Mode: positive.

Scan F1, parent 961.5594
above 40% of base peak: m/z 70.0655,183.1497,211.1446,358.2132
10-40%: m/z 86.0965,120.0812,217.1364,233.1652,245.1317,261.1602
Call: Ion C51H77N8O8S+, likely [M+H]+ of C51H76N8O8S; structure open. It comes off at 5.8 min.
Fragment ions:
70.0655: C4H8N+
86.0965: C5H12N+
120.0812: C8H10N+
183.1497: C10H19N2O+
233.1652: C14H21N2O+

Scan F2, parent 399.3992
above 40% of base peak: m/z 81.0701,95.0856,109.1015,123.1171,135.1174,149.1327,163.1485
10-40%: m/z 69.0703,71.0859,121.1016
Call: The ion is C29H51+. It comes off at 7.7 min.
Fragment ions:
69.0703: C5H9+
71.0859: C5H11+
81.0701: C6H9+
95.0856: C7H11+
109.1015: C8H13+
121.1016: C9H13+
123.1171: C9H15+
135.1174: C10H15+
149.1327: C11H17+
163.1485: C12H19+

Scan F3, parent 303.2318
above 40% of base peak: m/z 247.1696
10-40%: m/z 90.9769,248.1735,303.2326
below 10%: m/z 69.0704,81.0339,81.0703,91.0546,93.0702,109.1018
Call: The ion is C20H31O2+. It comes off at 6.8 min.
Fragment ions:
69.0704: C5H9+
81.0339: C5H5O+
81.0703: C6H9+
91.0546: C7H7+
93.0702: C7H9+
109.1018: C8H13+
247.1696: C16H23O2+
303.2326: precursor

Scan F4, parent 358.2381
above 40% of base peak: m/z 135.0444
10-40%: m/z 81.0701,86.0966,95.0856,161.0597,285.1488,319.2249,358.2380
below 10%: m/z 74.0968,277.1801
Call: Level 3: related to the [M+H]+ ion of guineensine, CC(C)CNC(=O)C=CC=CCCCCCCC=Cc1ccc2c(c1)OCO2, with -C2H2 (-26.0157 Da). That gives C22H31NO3 ([M+H]+). Treat the relationship as a lead only. It comes off at 5.8 min.
Fragment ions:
74.0968: C4H12N+
81.0701: C6H9+
86.0966: C5H12N+
95.0856: C7H11+
135.0444: C8H7O2+
161.0597: C10H9O2+
285.1488: C18H21O3+
358.2380: precursor

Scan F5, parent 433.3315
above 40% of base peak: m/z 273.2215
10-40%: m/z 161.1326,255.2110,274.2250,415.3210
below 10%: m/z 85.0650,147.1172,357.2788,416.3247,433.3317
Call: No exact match. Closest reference: Tigogenin, CC1CCC2(OC1)OC1CC3C4CCC5CC(O)CCC5(C)C4CCC3(C)C1C2C ([M+H]+ 417.3363), shifted by +15.9949 (+O). That gives C27H44O4 ([M+H]+). The scaffold is a hypothesis. It comes off at 5.7 min.
Fragment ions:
85.0650: C5H9O+
147.1172: C11H15+
161.1326: C12H17+
255.2110: C19H27+
273.2215: C19H29O+
433.3317: precursor

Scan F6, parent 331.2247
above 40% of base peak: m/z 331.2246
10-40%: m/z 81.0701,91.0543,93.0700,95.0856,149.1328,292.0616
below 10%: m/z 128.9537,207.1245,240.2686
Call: The ion is C19H32NaO3+. Another ion of the same compound would help confirm this. It comes off at 6.5 min.
Fragment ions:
81.0701: C6H9+
91.0543: C7H7+
93.0700: C7H9+
95.0856: C7H11+
149.1328: C11H17+
331.2246: precursor

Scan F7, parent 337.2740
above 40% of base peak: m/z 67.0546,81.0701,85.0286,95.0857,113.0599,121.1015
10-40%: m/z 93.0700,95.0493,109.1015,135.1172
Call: The ion is C21H37O3+. It comes off at 6.0 min.
Fragment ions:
67.0546: C5H7+
81.0701: C6H9+
85.0286: C4H5O2+
93.0700: C7H9+
95.0493: C6H7O+
95.0857: C7H11+
109.1015: C8H13+
113.0599: C6H9O2+
121.1015: C9H13+
135.1172: C10H15+

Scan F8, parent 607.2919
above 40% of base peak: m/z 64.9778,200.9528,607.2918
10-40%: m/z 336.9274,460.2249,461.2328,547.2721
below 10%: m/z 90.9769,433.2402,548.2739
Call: Not annotated. It comes off at 7.3 min.

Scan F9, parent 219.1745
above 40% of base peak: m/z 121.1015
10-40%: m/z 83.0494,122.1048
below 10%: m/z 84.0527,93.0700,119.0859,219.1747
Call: The ion is C15H23O+. It comes off at 5.9 min.
Fragment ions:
83.0494: C5H7O+
93.0700: C7H9+
121.1015: C9H13+
219.1747: precursor

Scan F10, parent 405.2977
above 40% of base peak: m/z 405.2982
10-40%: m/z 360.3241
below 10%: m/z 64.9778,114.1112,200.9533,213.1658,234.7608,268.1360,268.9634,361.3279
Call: Unassigned. It comes off at 7.0 min.

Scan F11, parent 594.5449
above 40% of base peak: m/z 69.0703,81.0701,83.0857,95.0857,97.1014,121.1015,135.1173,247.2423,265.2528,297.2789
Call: Ion C37H72NO4+, likely [M+NH4]+ of C37H68O4; structure open. It comes off at 7.7 min.
Fragment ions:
69.0703: C5H9+
81.0701: C6H9+
83.0857: C6H11+
95.0857: C7H11+
97.1014: C7H13+
121.1015: C9H13+
135.1173: C10H15+
247.2423: C18H31+
265.2528: C18H33O+
297.2789: C19H37O2+
Ranked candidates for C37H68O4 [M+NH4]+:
methyl (Z,12R)-12-[(Z)-octadec-9-enoyl]oxyoctadec-9-enoate, CCCCCCCCC=CCCCCCCCC(=O)OC(CC=CCCCCCCCC(=O)OC)CCCCCC: 0.09
[(Z)-octadec-9-enoyl]oxymethyl (Z)-octadec-9-enoate, CCCCCCCCC=CCCCCCCCC(=O)OCOC(=O)CCCCCCCC=CCCCCCCCC: 0.03
something else: 0.88

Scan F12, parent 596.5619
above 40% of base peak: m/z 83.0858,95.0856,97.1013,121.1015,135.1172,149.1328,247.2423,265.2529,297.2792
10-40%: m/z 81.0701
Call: Ion C37H74NO4+, likely [M+NH4]+ of C37H70O4; structure open. Likely class: Fatty Acyls. It comes off at 8.0 min.
Fragment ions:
81.0701: C6H9+
83.0858: C6H11+
95.0856: C7H11+
97.1013: C7H13+
121.1015: C9H13+
135.1172: C10H15+
149.1328: C11H17+
247.2423: C18H31+
265.2529: C18H33O+
297.2792: C19H37O2+

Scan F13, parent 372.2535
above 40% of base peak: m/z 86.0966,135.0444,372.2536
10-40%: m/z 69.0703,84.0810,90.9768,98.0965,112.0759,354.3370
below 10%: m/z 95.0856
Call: Ion C23H34NO3+, likely [M+H]+ of C23H33NO3; structure open. It comes off at 6.2 min.
Fragment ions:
69.0703: C5H9+
84.0810: C5H10N+
86.0966: C5H12N+
95.0856: C7H11+
98.0965: C6H12N+
112.0759: C6H10NO+
135.0444: C8H7O2+
372.2536: precursor
Ranked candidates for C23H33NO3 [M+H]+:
11-(1,3-benzodioxol-5-yl)-1-piperidin-1-ylundec-10-en-1-one, O=C(CCCCCCCCC=Cc1ccc2c(c1)OCO2)N1CCCCC1 (in silico): 0.18
something else: 0.82

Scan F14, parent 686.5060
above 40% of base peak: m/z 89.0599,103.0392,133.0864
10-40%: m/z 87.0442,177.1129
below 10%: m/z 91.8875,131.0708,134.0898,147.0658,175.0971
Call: Ion C34H72NO12+, likely [M+NH4]+ of C34H68O12; structure open. It comes off at 6.4 min.
Fragment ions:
87.0442: C4H7O2+
89.0599: C4H9O2+
103.0392: C4H7O3+
131.0708: C6H11O3+
133.0864: C6H13O3+
147.0658: C6H11O4+
175.0971: C8H15O4+
177.1129: C8H17O4+
Ranked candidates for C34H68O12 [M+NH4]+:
CCCCCCCCCCCCCCOCCOCCOCCOCCOCCOCCOCCOCCOCCOCC(=O)O: 0.11
CCCCCCCCCCOCCOCCOCCOCCOCCOCCOCCOCCOCCOCC(=O)OC(C)(C)C: 0.07
CCCCCCCCCCCCCCOC(=O)COCCOCCOCCOCCOCCOCCOCCOCCOCCO (in silico): 0.05
something else: 0.77

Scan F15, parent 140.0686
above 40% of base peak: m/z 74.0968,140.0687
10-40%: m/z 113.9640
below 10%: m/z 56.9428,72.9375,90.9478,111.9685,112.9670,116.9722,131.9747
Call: No annotation. It comes off at 6.2 min.

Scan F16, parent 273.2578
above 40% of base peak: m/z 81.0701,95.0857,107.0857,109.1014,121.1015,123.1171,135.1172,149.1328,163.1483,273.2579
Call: The ion is C20H33+. It comes off at 5.6 min.
Fragment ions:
81.0701: C6H9+
95.0857: C7H11+
107.0857: C8H11+
109.1014: C8H13+
121.1015: C9H13+
123.1171: C9H15+
135.1172: C10H15+
149.1328: C11H17+
163.1483: C12H19+
273.2579: precursor

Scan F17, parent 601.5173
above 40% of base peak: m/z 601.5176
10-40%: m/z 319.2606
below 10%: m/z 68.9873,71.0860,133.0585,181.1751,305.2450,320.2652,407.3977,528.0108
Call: Ion C37H70NaO4+, likely [M+Na]+ of C37H70O4; structure open. Another ion of the same compound would help confirm this. It comes off at 8.1 min.
Fragment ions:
71.0860: C5H11+
305.2450: C18H34NaO2+
319.2606: C19H36NaO2+
601.5176: precursor

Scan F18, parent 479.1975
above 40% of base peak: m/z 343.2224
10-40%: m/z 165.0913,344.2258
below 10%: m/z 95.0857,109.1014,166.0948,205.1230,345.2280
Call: Unknown. It comes off at 6.1 min.

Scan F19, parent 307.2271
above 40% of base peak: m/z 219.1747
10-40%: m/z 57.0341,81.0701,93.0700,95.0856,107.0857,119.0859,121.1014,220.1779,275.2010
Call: The ion is C19H31O3+. It comes off at 6.1 min.
Fragment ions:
57.0341: C3H5O+
81.0701: C6H9+
93.0700: C7H9+
95.0856: C7H11+
107.0857: C8H11+
119.0859: C9H11+
121.1014: C9H13+
219.1747: C15H23O+
275.2010: C18H27O2+

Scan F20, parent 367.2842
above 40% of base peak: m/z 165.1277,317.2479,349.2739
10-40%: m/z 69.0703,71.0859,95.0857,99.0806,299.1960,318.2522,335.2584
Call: The ion is C22H39O4+. It comes off at 6.5 min.
Fragment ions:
69.0703: C5H9+
71.0859: C5H11+
95.0857: C7H11+
99.0806: C6H11O+
165.1277: C11H17O+
317.2479: C21H33O2+
335.2584: C21H35O3+
349.2739: C22H37O3+

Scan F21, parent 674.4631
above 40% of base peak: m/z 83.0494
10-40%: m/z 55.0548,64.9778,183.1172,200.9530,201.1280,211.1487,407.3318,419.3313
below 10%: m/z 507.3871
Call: Ion C39H64NO8+, likely [M+NH4]+ of C39H60O8; structure open. It comes off at 6.4 min.
Fragment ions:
55.0548: C4H7+
83.0494: C5H7O+
183.1172: C14H15+
201.1280: C14H17O+
211.1487: C16H19+
407.3318: C29H43O+
419.3313: C30H43O+
Ranked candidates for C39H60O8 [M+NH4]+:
CC=CC(=O)OCC12C(O)CC3(C)C(=CCC4C5(C)CCC(O)C(C)(COC(=O)C(C)=CC)C5CCC43C)C1CC(C)(C)C(O)C2O: 0.06
CC=C(C)C(=O)OC1C(O)C(C)(C)CC2C3=CCC4C5(C)CCC(O)C(C)(C)C5CCC4(C)C3(C)CC(OC(C)=O)C21COC(C)=O: 0.05
CC=C(C)C(=O)OC1C(OC(C)=O)C2(CO)C(OC(C)=O)CC3(C)C(=CCC4C5(C)CCC(O)C(C)(C)C5CCC43C)C2CC1(C)C (in silico): 0.05
CC=C(C)C(=O)OC1C(OC(=O)C(C)=CC)C2(CO)C(CC1(C)C)C1=CCC3C4(C)CCC(O)C(C)C4CCC3(C)C1(C)C(O)C2O: 0.03
something else: 0.81

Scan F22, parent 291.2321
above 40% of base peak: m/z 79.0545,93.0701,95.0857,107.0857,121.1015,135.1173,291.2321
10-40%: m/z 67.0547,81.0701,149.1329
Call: The ion is C19H31O2+. Likely class: Fatty Acyls. It comes off at 6.3 min.
Fragment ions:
67.0547: C5H7+
79.0545: C6H7+
81.0701: C6H9+
93.0701: C7H9+
95.0857: C7H11+
107.0857: C8H11+
121.1015: C9H13+
135.1173: C10H15+
149.1329: C11H17+
291.2321: precursor

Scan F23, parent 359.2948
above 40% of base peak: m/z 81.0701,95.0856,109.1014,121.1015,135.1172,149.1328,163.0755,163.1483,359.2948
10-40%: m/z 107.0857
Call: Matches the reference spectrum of Lithocholic acid. Formula C24H40O3, ion [M+H-H2O]+, structure CC(CCC(=O)O)C1CCC2C3CCC4CC(O)CCC4(C)C3CCC12C. It comes off at 5.6 min.
Fragment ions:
81.0701: C6H9+
95.0856: C7H11+
107.0857: C8H11+
109.1014: C8H13+
121.1015: C9H13+
135.1172: C10H15+
149.1328: C11H17+
163.1483: C12H19+
359.2948: precursor

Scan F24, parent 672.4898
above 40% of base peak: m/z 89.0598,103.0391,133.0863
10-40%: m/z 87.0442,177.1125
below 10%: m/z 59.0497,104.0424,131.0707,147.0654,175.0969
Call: Ion C33H70NO12+, likely [M+NH4]+ of C33H66O12; structure open. It comes off at 6.1 min.
Fragment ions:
59.0497: C3H7O+
87.0442: C4H7O2+
89.0598: C4H9O2+
103.0391: C4H7O3+
131.0707: C6H11O3+
133.0863: C6H13O3+
147.0654: C6H11O4+
175.0969: C8H15O4+
177.1125: C8H17O4+

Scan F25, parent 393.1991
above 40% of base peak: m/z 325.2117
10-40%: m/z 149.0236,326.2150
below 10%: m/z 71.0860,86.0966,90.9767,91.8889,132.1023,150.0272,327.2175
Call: No annotation. It comes off at 6.7 min.

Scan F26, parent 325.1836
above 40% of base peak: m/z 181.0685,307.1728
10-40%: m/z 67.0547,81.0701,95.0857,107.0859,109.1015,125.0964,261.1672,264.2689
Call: The ion is C18H29O3S+. It comes off at 5.7 min.
Fragment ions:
67.0547: C5H7+
81.0701: C6H9+
95.0857: C7H11+
107.0859: C8H11+
109.1015: C8H13+
125.0964: C8H13O+
181.0685: C10H13OS+
261.1672: C17H25S+
307.1728: C18H27O2S+

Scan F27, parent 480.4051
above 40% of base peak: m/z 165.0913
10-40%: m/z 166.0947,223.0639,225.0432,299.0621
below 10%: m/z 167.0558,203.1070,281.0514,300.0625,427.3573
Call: Ion C29H54NO4+, likely [M+NH4]+ of C29H50O4; structure open. It comes off at 6.4 min.
Fragment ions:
165.0913: C10H13O2+
203.1070: C13H15O2+
427.3573: C29H47O2+

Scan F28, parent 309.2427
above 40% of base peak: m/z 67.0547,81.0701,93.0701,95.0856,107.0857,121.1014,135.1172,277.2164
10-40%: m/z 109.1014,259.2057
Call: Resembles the [M+H-H2O]+ spectrum of FA 18:1;O methyl ester (m/z 295.2632); the precursor differs by +O -H2. Ion formula C19H33O3+. Suggests CH2 oxidized to a carbonyl. The formula is firmer than the structure. It comes off at 6.3 min.
Fragment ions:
67.0547: C5H7+
81.0701: C6H9+
93.0701: C7H9+
95.0856: C7H11+
107.0857: C8H11+
109.1014: C8H13+
121.1014: C9H13+
135.1172: C10H15+
259.2057: C18H27O+
277.2164: C18H29O2+

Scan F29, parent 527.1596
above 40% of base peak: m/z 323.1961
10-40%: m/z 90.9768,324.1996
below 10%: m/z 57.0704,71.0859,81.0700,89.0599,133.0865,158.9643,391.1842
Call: Not annotated. It comes off at 6.3 min.

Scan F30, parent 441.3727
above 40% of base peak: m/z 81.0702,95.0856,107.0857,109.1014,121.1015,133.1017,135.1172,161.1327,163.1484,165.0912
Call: The ion is C30H49O2+. It comes off at 6.0 min.
Fragment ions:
81.0702: C6H9+
95.0856: C7H11+
107.0857: C8H11+
109.1014: C8H13+
121.1015: C9H13+
133.1017: C10H13+
135.1172: C10H15+
161.1327: C12H17+
163.1484: C12H19+
165.0912: C10H13O2+

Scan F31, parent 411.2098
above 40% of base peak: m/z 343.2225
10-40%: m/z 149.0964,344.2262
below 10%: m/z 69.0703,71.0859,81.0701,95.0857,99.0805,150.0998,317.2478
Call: Unknown. It comes off at 5.6 min.

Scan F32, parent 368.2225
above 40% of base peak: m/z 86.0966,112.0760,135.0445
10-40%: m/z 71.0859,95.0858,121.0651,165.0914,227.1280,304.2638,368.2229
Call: The ion is C23H30NO3+. It comes off at 5.9 min.
Fragment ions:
71.0859: C5H11+
86.0966: C5H12N+
95.0858: C7H11+
112.0760: C6H10NO+
121.0651: C8H9O+
135.0445: C8H7O2+
165.0914: C10H13O2+
368.2229: precursor

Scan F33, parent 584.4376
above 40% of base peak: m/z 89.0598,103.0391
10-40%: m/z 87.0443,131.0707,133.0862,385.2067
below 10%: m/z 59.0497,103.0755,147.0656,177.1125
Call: Ion C29H62NO10+, likely [M+NH4]+ of C29H58O10; structure open. Likely class: Carboxylic acids and derivatives. It comes off at 6.2 min.
Fragment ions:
59.0497: C3H7O+
87.0443: C4H7O2+
89.0598: C4H9O2+
103.0391: C4H7O3+
103.0755: C5H11O2+
131.0707: C6H11O3+
133.0862: C6H13O3+
147.0656: C6H11O4+
177.1125: C8H17O4+
385.2067: C16H33O10+
Ranked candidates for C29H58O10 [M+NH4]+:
CCCCCCCCCCCCCOCCOCCOCCOCCOCCOCCOCCOCC(=O)O: 0.24
something else: 0.76

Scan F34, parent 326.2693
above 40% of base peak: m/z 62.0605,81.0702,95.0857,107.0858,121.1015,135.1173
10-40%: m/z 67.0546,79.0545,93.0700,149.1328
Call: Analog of NAE 18:2; mass difference +1.9793, +O -CH2. Likely C19H35NO3, observed as [M+H]+. The formula is firmer than the structure. It comes off at 6.3 min.
Fragment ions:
62.0605: C2H8NO+
67.0546: C5H7+
79.0545: C6H7+
81.0702: C6H9+
93.0700: C7H9+
95.0857: C7H11+
107.0858: C8H11+
121.1015: C9H13+
135.1173: C10H15+
149.1328: C11H17+

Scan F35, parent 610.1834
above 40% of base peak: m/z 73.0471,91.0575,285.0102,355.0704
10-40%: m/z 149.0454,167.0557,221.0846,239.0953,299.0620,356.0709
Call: Unknown. It comes off at 8.0 min.

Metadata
Source: Homo sapiens
Mass spectrometer: Q Exactive
Run details: extract: methanol-water (1:1); method: Q Exactive, C18 reverse phase, positive mode; material: feces; treatment: vegan diet; material form: lyophilized
Project: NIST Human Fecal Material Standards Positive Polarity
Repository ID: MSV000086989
